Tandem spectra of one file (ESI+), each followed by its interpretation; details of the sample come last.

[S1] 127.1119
[67.055,187](C5H7+) [69.070,305](C5H9+) [70.073,23] [71.049,82](C4H7O+) [81.070,54](C6H9+) [82.065,35] [84.960,22] [109.101,999](C8H13+) [110.104,108] [127.112,43](C8H15O+ precursor)
Call: The ion is C8H15O+. Eluted at 2.0 min.
Ranked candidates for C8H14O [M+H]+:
0.17 sulcatone, CC(=O)CCC=C(C)C
0.05 5-Octen-2-one, CCC=CCCC(C)=O
0.05 5-Methyl-5-hepten-2-one, CC=C(C)CCC(C)=O
0.73 other

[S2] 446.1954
[70.066,195](C4H8N+) [72.081,381](C4H10N+) [74.061,268](C3H8NO+) [76.022,708](C2H6NS+) [83.050,87](C5H7O+) [84.045,104](C4H6NO+) [84.082,80](C5H10N+) [86.096,695](C5H12N+) [120.082,73] [129.103,81] [130.051,169](C5H8NO3+) [132.103,63](C6H14NO2+) [139.112,999](C9H15O+) [140.117,74] [144.013,104](CH6NO7+) [149.025,73] [162.022,611](C5H8NO3S+) [173.131,57] [177.034,64] [179.049,903] [185.167,324] [201.125,61] [213.163,125](C16H21+) [233.062,304] [233.150,426](C10H21N2O4+) [234.157,73] [253.083,55] [308.095,389]
Call: Level 3: C19H31N3O7S | [M+H]+ | *NC(CCC(=O)NC(CS)C(=O)NCC(=O)O)C(=O)O with * = one 9:1 acyl chain or isomer. Double-bond position and branching are not determined. Eluted at 2.5 min.

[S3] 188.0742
[56.966,34] [57.070,99](C4H9+) [58.995,155](C2H3S+) [72.081,162](C4H10N+) [84.081,824](C5H10N+) [85.029,35](C4H5O2+) [85.085,44] [86.006,106](C3H4NS+) [86.990,159](C3H3OS+) [88.022,92](C3H6NS+) [105.000,177](C3H5O2S+) [111.045,49](C6H7O2+) [121.966,93] [137.988,28] [142.069,542](C7H12NS+) [143.072,70] [144.102,250](C7H14NO2+) [146.061,77] [164.986,42] [165.983,34] [166.982,18] [188.074,999](C8H14NO2S+ precursor)
Call: The ion is C8H14NO2S+. Class: Carboxylic acids and derivatives. Eluted at 1.5 min.

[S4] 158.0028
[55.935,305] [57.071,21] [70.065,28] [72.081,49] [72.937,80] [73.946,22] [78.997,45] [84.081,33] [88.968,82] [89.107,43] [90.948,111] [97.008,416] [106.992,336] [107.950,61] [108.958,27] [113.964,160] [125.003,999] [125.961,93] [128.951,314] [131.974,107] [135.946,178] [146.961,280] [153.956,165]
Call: Not annotated. Eluted at 2.1 min.

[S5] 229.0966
[60.082,27] [84.081,21] [86.097,84] [116.072,76] [127.033,87] [130.066,21] [143.074,23] [156.081,999](C11H10N+) [157.066,21] [157.086,122] [168.083,23] [172.954,23] [183.094,22] [186.109,55] [206.939,20] [210.925,29] [229.097,262](C13H13N2O2+ precursor)
Call: C13H13N2O2+; most likely C13H12N2O2 as [M+H]+. No structure assigned. Eluted at 1.5 min.
Ranked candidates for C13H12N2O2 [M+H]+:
0.10 1,2,3,4-tetrahydroazepino[4,5-b]indole-2-carboxylic acid, O=C(O)C1CC2=c3ccccc3=NC2=CCN1
0.05 CC1=NC(C(=O)O)Cc2c1[nH]c1ccccc21
0.03 O=C(O)C1Cc2nc3ccccc3cc2CN1 (in silico)
0.82 other

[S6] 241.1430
[59.050,243](C3H7O+) [79.055,61](C6H7+) [81.070,501](C6H9+) [85.065,60](C5H9O+) [93.070,302](C7H9+) [95.086,267](C7H11+) [99.045,216](C5H7O2+) [101.024,62](C4H5O3+) [109.101,466](C8H13+) [111.045,87](C6H7O2+) [121.101,806](C9H13+) [123.082,160](C8H11O+) [123.117,999](C9H15+) [124.121,61] [137.098,86] [139.114,269] [147.081,93](C10H11O+) [163.114,211] [165.093,200] [167.107,842](C10H15O2+) [168.111,63] [183.104,66] [194.946,132] [205.125,78] [219.100,139] [223.133,399](C13H19O3+) [231.094,66] [241.146,181](C13H21O4+ precursor)
Call: Best ion formula, uncertain: C13H21O4+. Eluted at 2.5 min.

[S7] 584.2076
[118.032,137](C4H8NOS+) [130.034,26] [131.047,29] [147.059,704](C5H11N2OS+) [148.063,54] [149.075,215](C5H13N2OS+) [177.033,202] [181.048,122] [181.062,28] [184.099,35] [199.075,70] [205.049,77](C11H9O4+) [209.008,60] [231.043,380] [232.049,33] [254.066,63] [288.067,54] [293.103,61] [308.077,26] [325.099,999] [326.101,139] [327.102,78] [379.114,32] [436.141,72] [437.159,80] [454.142,150] [566.210,57] [584.216,23]
Call: C21H38N5O10S2+; most likely C21H37N5O10S2 as [M+H]+. No structure assigned. Class: Carboxylic acids and derivatives. Eluted at 1.5 min.
Ranked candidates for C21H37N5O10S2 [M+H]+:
0.20 CC(C)(CO)C(O)C(=O)NCCC(=O)NCCSSCC(NC(=O)CCC(N)C(=O)O)C(=O)NCC(=O)O (in silico)
0.80 other

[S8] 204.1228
[85.029,28] [86.096,999](C5H12N+) [87.100,77] [102.056,31] [112.112,80](C7H14N+) [129.139,104] [132.102,77](C6H14NO2+) [158.118,704](C8H16NO2+) [159.121,80] [204.125,20](C9H18NO4+ precursor)
Call: The ion is C9H18NO4+. Class: Carboxylic acids and derivatives. Eluted at 2.2 min.

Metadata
Organism: Mus musculus
Instrument: Q-Exactive
Preparation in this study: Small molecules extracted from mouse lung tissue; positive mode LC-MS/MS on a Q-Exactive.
Sample: material: lung tissue; treatment: air control; method: positive mode LC-MS/MS, Q-Exactive; time: 6 weeks; setting: On counter; latitude and longitude as deposited: 32.84 N, 117.26 W; genotype: LDLR knockout; medium: high-fat diet
Project: Mouse Lung Tissue Extract
MassIVE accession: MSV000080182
